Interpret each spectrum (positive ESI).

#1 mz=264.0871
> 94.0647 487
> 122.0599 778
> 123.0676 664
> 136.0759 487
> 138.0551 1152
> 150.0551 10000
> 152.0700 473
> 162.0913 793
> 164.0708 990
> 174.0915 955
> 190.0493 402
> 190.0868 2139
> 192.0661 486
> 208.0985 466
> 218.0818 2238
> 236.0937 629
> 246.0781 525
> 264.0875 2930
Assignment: Likely formula C13H13NO5 ([M+H]+, ion C13H14NO5+). Confidence 0.75. RT 78 s.
Peak assignments: 264.0875 C13H14NO5+ (precursor); 218.0818 C12H12NO3+ loss of CH2O2; 192.0661 C10H10NO3+ loss of C3H4O2; 190.0868 C11H12NO2+ loss of C2H2O3; 190.0493 C10H8NO3+ loss of C3H6O2; 174.0915 C11H12NO+ loss of C2H2O4; 164.0708 C9H10NO2+ loss of C4H4O3; 162.0913 C10H12NO+ loss of C3H2O4; 152.0700 C8H10NO2+ loss of C5H4O3; 150.0551 C8H8NO2+ loss of C5H6O3; 138.0551 C7H8NO2+ loss of C6H6O3; 136.0759 C8H10NO+ loss of C5H4O4; 122.0599 C7H8NO+ loss of C6H6O4; 94.0647 C6H8N+ loss of C7H6O5
Chance of each structure for C13H13NO5 [M+H]+: 11% CCC1(O)C(=O)OCc2c1cc1n(c2=O)CCC1=O; 89% none of these

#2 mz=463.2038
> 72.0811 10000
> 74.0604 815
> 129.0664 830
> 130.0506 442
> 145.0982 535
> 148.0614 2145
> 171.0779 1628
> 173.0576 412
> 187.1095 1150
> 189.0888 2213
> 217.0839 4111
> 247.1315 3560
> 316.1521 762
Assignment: Likely formula C18H30N4O10 ([M+H]+, ion C18H31N4O10+). Likely class: Polypeptides. Confidence 0.99. RT 79 s.
Peak assignments: 247.1315 C13H17N3O2+•; 217.0839 C11H11N3O2+•; 189.0888 C10H11N3O+•; 187.1095 C11H13N3+•; 130.0506 C5H8NO3+; 129.0664 C5H9N2O2+; 74.0604 C3H8NO+; 72.0811 C4H10N+
Chance of each structure for C18H30N4O10 [M+H]+: 21% CC(C)C(NC(=O)C(CC(=O)O)NC(=O)C(N)C(C)O)C(=O)NC(CCC(=O)O)C(=O)O (in silico); 79% none of these

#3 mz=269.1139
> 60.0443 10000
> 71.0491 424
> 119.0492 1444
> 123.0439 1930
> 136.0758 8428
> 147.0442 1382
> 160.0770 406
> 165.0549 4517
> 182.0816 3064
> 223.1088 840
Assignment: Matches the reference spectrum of Ser-Tyr. Formula C12H16N2O5, ion [M+H]+, structure NC(CO)C(=O)NC(Cc1ccc(O)cc1)C(=O)O. Belongs to Organic acids and derivatives > Carboxylic acids and derivatives. RT 80 s.
Peak assignments: 182.0816 C9H12NO3+ loss of C3H5NO2; 165.0549 C9H9O3+ loss of C3H8N2O2; 147.0442 C9H7O2+ loss of C3H10N2O3; 136.0758 C8H10NO+ tyrosine immonium; 123.0439 C7H7O2+ loss of C5H10N2O3; 119.0492 C8H7O+ loss of C4H10N2O4; 60.0443 C2H6NO+

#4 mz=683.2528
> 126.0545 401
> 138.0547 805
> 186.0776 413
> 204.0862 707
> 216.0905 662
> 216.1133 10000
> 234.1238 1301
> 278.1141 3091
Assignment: No annotation. RT 82 s.

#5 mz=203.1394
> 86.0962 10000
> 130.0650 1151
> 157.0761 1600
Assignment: Likely formula C9H18N2O3 ([M+H]+, ion C9H19N2O3+). Likely class: Carboxylic acids and derivatives. Confidence 0.96. RT 85 s.
Peak assignments: 86.0962 C5H12N+ loss of C4H7NO3
Chance of each structure for C9H18N2O3 [M+H]+: 12% Ala-Ile, CCC(C)C(NC(=O)C(C)N)C(=O)O; 4% Ala-Leu, CC(C)CC(NC(=O)C(C)N)C(=O)O; 84% none of these

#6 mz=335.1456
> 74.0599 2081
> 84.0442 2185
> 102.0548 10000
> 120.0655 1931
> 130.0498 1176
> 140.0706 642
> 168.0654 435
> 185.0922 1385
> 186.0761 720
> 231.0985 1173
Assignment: Likely formula C13H22N2O8 ([M+H]+, ion C13H23N2O8+). Likely class: Carboxylic acids and derivatives. Confidence 0.98. RT 89 s.
Peak assignments: 186.0761 C8H12NO4+ loss of C5H11NO4; 185.0922 C8H13N2O3+ loss of C5H10O5; 168.0654 C8H10NO3+ loss of C5H13NO5; 140.0706 C7H10NO2+ loss of C6H13NO6; 130.0498 C5H8NO3+; 120.0655 C4H10NO3+; 102.0548 C4H8NO2+; 84.0442 C4H6NO+; 74.0599 C3H8NO+

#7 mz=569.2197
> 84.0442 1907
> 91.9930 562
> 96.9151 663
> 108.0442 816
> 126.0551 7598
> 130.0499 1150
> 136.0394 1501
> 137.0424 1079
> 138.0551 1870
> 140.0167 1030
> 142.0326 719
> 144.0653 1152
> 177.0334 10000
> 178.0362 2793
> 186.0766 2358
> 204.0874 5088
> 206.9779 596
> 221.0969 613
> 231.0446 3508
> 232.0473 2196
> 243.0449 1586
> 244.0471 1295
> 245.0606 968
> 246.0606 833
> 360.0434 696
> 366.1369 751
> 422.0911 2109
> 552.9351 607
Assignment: The ion is C22H37N2O15+. Likely class: Organooxygen compounds. Confidence 0.96. RT 98 s.
Peak assignments: 422.0911 C15H20NO13+ loss of C7H17NO2; 246.0606 C9H12NO7+; 245.0606 C5H13N2O9+; 244.0471 C12H8N2O4+•; 232.0473 C11H8N2O4+•; 221.0969 C16H13O+; 206.9779 C5H3O9+; 204.0874 C8H14NO5+; 186.0766 C8H12NO4+; 144.0653 C6H10NO3+; 138.0551 C7H8NO2+; 136.0394 C7H6NO2+; 130.0499 C5H8NO3+; 126.0551 C6H8NO2+; 108.0442 C6H6NO+; 84.0442 C4H6NO+

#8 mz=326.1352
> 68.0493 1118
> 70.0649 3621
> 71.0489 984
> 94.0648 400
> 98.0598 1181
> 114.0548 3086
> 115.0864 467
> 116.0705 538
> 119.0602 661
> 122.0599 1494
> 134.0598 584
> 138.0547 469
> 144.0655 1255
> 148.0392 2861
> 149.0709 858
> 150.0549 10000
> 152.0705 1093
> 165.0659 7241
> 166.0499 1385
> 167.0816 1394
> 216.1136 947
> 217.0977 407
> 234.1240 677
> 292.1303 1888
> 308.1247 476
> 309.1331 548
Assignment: Likely formula C14H19N3O6 ([M+H]+, ion C14H20N3O6+). Confidence 0.94. RT 100 s.
Peak assignments: 308.1247 C14H18N3O5+ loss of H2O; 234.1240 C12H16N3O2+ loss of C2H4O4; 217.0977 C12H13N2O2+ loss of C2H7NO4; 216.1136 C12H14N3O+ loss of C2H6O5; 167.0816 C8H11N2O2+ loss of C6H9NO4; 166.0499 C8H8NO3+ loss of C6H12N2O3; 165.0659 C8H9N2O2+ loss of C6H11NO4; 152.0705 C8H10NO2+ loss of C6H10N2O4; 150.0549 C8H8NO2+ loss of C6H12N2O4; 149.0709 C8H9N2O+ loss of C6H11NO5; 148.0392 C8H6NO2+ loss of C6H14N2O4; 144.0655 C6H10NO3+ loss of C8H10N2O3; 138.0547 C7H8NO2+ loss of C7H12N2O4; 134.0598 C8H8NO+ loss of C6H12N2O5; 122.0599 C7H8NO+; 119.0602 C7H7N2+; 116.0705 C5H10NO2+; 115.0864 C5H11N2O+; 114.0548 C5H8NO2+; 98.0598 C5H8NO+; 94.0648 C6H8N+; 71.0489 C4H7O+; 70.0649 C4H8N+; 68.0493 C4H6N+

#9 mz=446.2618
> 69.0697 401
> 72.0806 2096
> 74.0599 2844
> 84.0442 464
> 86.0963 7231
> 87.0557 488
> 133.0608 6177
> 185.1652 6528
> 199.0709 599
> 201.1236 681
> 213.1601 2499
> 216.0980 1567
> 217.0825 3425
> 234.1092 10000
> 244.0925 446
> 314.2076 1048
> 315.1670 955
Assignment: Likely formula C19H35N5O7 ([M+H]+, ion C19H36N5O7+). Confidence 0.98. RT 100 s.
Peak assignments: 315.1670 C13H23N4O5+ loss of C6H13NO2; 314.2076 C15H28N3O4+ loss of C4H8N2O3; 244.0925 C9H14N3O5+; 234.1092 C8H16N3O5+; 217.0825 C8H13N2O5+; 216.0980 C8H14N3O4+; 213.1601 C11H21N2O2+; 201.1236 C9H17N2O3+; 199.0709 C8H11N2O4+; 185.1652 C10H21N2O+; 133.0608 C4H9N2O3+; 87.0557 C3H7N2O+; 86.0963 C5H12N+; 84.0442 C4H6NO+; 74.0599 C3H8NO+; 72.0806 C4H10N+; 69.0697 C5H9+

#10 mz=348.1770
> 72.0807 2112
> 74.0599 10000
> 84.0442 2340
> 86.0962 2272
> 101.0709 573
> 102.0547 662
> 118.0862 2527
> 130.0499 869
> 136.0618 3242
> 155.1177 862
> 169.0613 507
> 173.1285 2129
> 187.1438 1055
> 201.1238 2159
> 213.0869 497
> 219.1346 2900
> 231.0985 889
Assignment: Likely formula C14H25N3O7 ([M+H]+, ion C14H26N3O7+). Likely class: Carboxylic acids and derivatives. Confidence 0.98. RT 101 s.
Peak assignments: 219.1346 C9H19N2O4+ loss of C5H7NO3; 213.0869 C9H13N2O4+ loss of C5H13NO3; 201.1238 C9H17N2O3+ loss of C5H9NO4; 187.1438 C9H19N2O2+ loss of C5H7NO5; 173.1285 C8H17N2O2+ loss of C6H9NO5; 169.0613 C7H9N2O3+ loss of C7H17NO4; 155.1177 C8H15N2O+ loss of C6H11NO6; 130.0499 C5H8NO3+; 118.0862 C5H12NO2+; 102.0547 C4H8NO2+; 101.0709 C4H9N2O+; 86.0962 C5H12N+; 84.0442 C4H6NO+; 74.0599 C3H8NO+; 72.0807 C4H10N+

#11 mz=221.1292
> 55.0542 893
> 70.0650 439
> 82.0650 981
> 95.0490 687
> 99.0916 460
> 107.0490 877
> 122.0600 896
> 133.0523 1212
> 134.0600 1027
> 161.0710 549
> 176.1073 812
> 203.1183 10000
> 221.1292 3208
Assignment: Likely formula C12H16N2O2 ([M+H]+, ion C12H17N2O2+). Confidence 0.75. RT 101 s.
Peak assignments: 221.1292 C12H17N2O2+ (precursor); 203.1183 C12H15N2O+ loss of H2O; 176.1073 C11H14NO+ loss of CH3NO; 161.0710 C9H9N2O+ loss of C3H8O; 134.0600 C8H8NO+ loss of C4H9NO; 133.0523 C8H7NO+•; 122.0600 C7H8NO+ loss of C5H9NO; 107.0490 C7H7O+ loss of C5H10N2O; 99.0916 C5H11N2+ loss of C7H6O2; 95.0490 C6H7O+ loss of C6H10N2O; 82.0650 C5H8N+ loss of C7H9NO2; 70.0650 C4H8N+ loss of C8H9NO2; 55.0542 C4H7+ loss of C8H10N2O2

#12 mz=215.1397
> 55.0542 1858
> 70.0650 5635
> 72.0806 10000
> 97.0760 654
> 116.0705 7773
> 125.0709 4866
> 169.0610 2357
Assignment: [M+H]+ of C10H18N2O3. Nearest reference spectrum Valylproline, CC(C)C(N)C(=O)N1CCCC1C(=O)O; the fit is partial, so an isomer is as likely. RT 102 s.
Peak assignments: 125.0709 C6H9N2O+ loss of C4H10O2; 116.0705 C5H10NO2+ loss of C5H9NO; 72.0806 C4H10N+ loss of C6H9NO3; 70.0650 C4H8N+ loss of C6H11NO3; 55.0542 C4H7+ loss of C6H12N2O3

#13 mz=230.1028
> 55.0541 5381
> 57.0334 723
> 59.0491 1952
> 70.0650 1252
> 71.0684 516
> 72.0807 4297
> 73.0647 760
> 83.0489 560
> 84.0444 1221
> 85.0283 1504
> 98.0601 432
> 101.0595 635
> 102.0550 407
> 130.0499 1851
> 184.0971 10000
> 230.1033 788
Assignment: Likely formula C10H15NO5 ([M+H]+, ion C10H16NO5+). Confidence 0.80. RT 102 s.
Peak assignments: 230.1033 C10H16NO5+ (precursor); 184.0971 C9H14NO3+ loss of CH2O2; 130.0499 C5H8NO3+ loss of C5H8O2; 102.0550 C4H8NO2+ loss of C6H8O3; 101.0595 C5H9O2+ loss of C5H7NO3; 98.0601 C5H8NO+ loss of C5H8O4; 85.0283 C4H5O2+ loss of C6H11NO3; 84.0444 C4H6NO+ loss of C6H10O4; 83.0489 C5H7O+ loss of C5H9NO4; 73.0647 C4H9O+ loss of C6H7NO4; 72.0807 C4H10N+ loss of C6H6O5; 70.0650 C4H8N+ loss of C6H8O5; 59.0491 C3H7O+ loss of C7H9NO4; 57.0334 C3H5O+ loss of C7H11NO4; 55.0541 C4H7+ loss of C6H9NO5
Chance of each structure for C10H15NO5 [M+H]+: 16% CC(C)C(C(=O)O)N1C(=O)CCC1C(=O)O (in silico); 5% CC(C)C(C(=O)O)N1CC(C(=O)O)CC1=O; 79% none of these

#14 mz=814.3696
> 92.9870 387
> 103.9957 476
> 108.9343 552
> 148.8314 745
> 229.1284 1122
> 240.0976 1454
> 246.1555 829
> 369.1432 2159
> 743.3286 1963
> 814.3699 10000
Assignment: Unassigned. RT 103 s.

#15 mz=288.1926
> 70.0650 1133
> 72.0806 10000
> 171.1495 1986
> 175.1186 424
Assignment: Likely formula C13H25N3O4 ([M+H]+, ion C13H26N3O4+). Confidence 0.95. RT 103 s.
Peak assignments: 171.1495 C9H19N2O+ loss of C4H7NO3; 72.0806 C4H10N+; 70.0650 C4H8N+
Chance of each structure for C13H25N3O4 [M+H]+: 27% Val-Val-Ala, CC(NC(=O)C(NC(=O)C(N)C(C)C)C(C)C)C(=O)O; 7% Val-Ala-Val, CC(NC(=O)C(N)C(C)C)C(=O)NC(C(=O)O)C(C)C; 66% none of these

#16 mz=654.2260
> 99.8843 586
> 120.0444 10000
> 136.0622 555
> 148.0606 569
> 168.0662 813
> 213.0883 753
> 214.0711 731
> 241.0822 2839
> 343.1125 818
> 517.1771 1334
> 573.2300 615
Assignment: Likely formula C27H35N5O14 ([M+H]+, ion C27H36N5O14+). Likely class: Carboxylic acids and derivatives. Confidence 0.92. RT 105 s.
Peak assignments: 517.1771 C20H29N4O12+ loss of C7H7NO2; 241.0822 C10H13N2O5+; 214.0711 C9H12NO5+; 168.0662 C8H10NO3+; 148.0606 C5H10NO4+; 136.0622 C5H6N5+; 120.0444 C7H6NO+
Chance of each structure for C27H35N5O14 [M+H]+: 22% Nc1ccc(C(=O)NC(CCC(=O)NC(CCC(=O)NC(CCC(=O)NC(CCC(=O)O)C(=O)O)C(=O)O)C(=O)O)C(=O)O)cc1 (in silico); 78% none of these

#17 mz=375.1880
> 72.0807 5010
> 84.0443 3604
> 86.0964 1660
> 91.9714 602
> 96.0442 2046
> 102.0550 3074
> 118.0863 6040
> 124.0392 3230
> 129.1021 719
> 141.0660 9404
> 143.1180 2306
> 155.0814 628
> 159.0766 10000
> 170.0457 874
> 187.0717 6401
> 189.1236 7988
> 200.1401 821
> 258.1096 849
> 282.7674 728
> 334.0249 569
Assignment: Likely formula C15H26N4O7 ([M+H]+, ion C15H27N4O7+). Confidence 0.99. RT 109 s.
Peak assignments: 200.1401 C9H18N3O2+ loss of C6H9NO5; 189.1236 C8H17N2O3+ loss of C7H10N2O4; 187.0717 C7H11N2O4+ loss of C8H16N2O3; 159.0766 C6H11N2O3+; 155.0814 C7H11N2O2+; 143.1180 C7H15N2O+; 141.0660 C6H9N2O2+; 129.1021 C6H13N2O+; 124.0392 C6H6NO2+; 118.0863 C5H12NO2+; 102.0550 C4H8NO2+; 96.0442 C5H6NO+; 86.0964 C5H12N+; 84.0443 C4H6NO+; 72.0807 C4H10N+
Chance of each structure for C15H26N4O7 [M+H]+: 14% CC(NC(=O)C(CCC(=O)O)NC(=O)CN)C(=O)NC(C(=O)O)C(C)C (in silico); 86% none of these

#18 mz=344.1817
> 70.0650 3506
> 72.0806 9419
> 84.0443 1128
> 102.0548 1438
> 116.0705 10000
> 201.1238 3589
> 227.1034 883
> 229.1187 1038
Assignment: Likely formula C15H25N3O6 ([M+H]+, ion C15H26N3O6+). Likely class: Carboxylic acids and derivatives. Confidence 1.00. RT 110 s.
Peak assignments: 229.1187 C10H17N2O4+ loss of C5H9NO2; 227.1034 C10H15N2O4+ loss of C5H11NO2; 201.1238 C9H17N2O3+ loss of C6H9NO3; 116.0705 C5H10NO2+; 102.0548 C4H8NO2+; 84.0443 C4H6NO+; 72.0806 C4H10N+; 70.0650 C4H8N+
Chance of each structure for C15H25N3O6 [M+H]+: 38% Val-Glu-Pro, CC(C)C(N)C(=O)NC(CCC(=O)O)C(=O)N1CCCC1C(=O)O; 11% Glu-Val-Pro, CC(C)C(NC(=O)C(N)CCC(=O)O)C(=O)N1CCCC1C(=O)O; 51% none of these

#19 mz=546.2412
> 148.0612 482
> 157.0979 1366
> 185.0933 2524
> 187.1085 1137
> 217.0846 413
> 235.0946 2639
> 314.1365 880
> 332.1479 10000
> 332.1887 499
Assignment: Likely formula C22H35N5O11 ([M+H]+, ion C22H36N5O11+). Confidence 0.97. RT 111 s.
Peak assignments: 235.0946 C11H13N3O3+•; 187.1085 C8H15N2O3+; 157.0979 C7H13N2O2+
Chance of each structure for C22H35N5O11 [M+H]+: 22% CC(C)C(NC(=O)C(N)CC(=O)O)C(=O)N1CCCC1C(=O)NC(CO)C(=O)NC(CCC(=O)O)C(=O)O (in silico); 78% none of these

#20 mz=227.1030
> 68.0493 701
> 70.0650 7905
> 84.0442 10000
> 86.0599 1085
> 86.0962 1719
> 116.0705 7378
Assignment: Neutral formula C10H14N2O4 ([M+H]+); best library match PyroGlu-Pro, SMILES O=C1CCC(C(=O)N2CCCC2C(=O)O)N1. RT 114 s.
Peak assignments: 116.0705 C5H10NO2+ loss of C5H5NO2; 84.0442 C4H6NO+ loss of C6H9NO3; 70.0650 C4H8N+ pyrrolinium (proline/pyrrolidine immonium)

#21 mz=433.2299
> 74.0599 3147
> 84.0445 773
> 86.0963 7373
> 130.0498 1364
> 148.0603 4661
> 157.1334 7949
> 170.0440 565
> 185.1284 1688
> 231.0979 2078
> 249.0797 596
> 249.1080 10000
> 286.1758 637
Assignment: Likely formula C18H32N4O8 ([M+H]+, ion C18H33N4O8+). Likely class: Polypeptides. Confidence 0.99. RT 117 s.
Peak assignments: 286.1758 C13H24N3O4+ loss of C5H9NO4; 249.1080 C9H17N2O6+ loss of C9H16N2O2; 231.0979 C9H15N2O5+; 185.1284 C9H17N2O2+; 170.0440 C7H8NO4+; 157.1334 C8H17N2O+; 148.0603 C5H10NO4+; 130.0498 C5H8NO3+; 86.0963 C5H12N+; 84.0445 C4H6NO+; 74.0599 C3H8NO+
Chance of each structure for C18H32N4O8 [M+H]+: 20% CCC(C)C(NC(=O)C(C)N)C(=O)NC(C(=O)NC(CCC(=O)O)C(=O)O)C(C)O (in silico); 80% none of these

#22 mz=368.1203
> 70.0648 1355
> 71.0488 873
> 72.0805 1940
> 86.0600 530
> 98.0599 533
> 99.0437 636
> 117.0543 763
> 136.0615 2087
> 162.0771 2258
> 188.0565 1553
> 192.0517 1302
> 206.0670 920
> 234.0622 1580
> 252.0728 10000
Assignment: Likely formula C14H17N5O7 ([M+H]+, ion C14H18N5O7+). Confidence 0.97. RT 117 s.
Peak assignments: 252.0728 C9H10N5O4+ loss of C5H8O3; 234.0622 C9H8N5O3+ loss of C5H10O4; 206.0670 C8H8N5O2+ loss of C6H10O5; 192.0517 C7H6N5O2+ loss of C7H12O5; 188.0565 C8H6N5O+ loss of C6H12O6; 162.0771 C7H8N5+; 136.0615 C5H6N5+; 117.0543 C5H9O3+; 99.0437 C5H7O2+; 98.0599 C5H8NO+; 86.0600 C4H8NO+; 72.0805 C4H10N+; 71.0488 C4H7O+; 70.0648 C4H8N+
Chance of each structure for C14H17N5O7 [M+H]+: 21% O=C(O)CC(Nc1ncnc2c1ncn2C1CC(O)C(CO)O1)C(=O)O (in silico); 79% none of these

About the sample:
Organism: Burkholderia
Acquired on: Orbitrap ID-X
Extract: methanol pellet extraction
Method: Orbitrap ID-X LC-MS/MS
Dataset: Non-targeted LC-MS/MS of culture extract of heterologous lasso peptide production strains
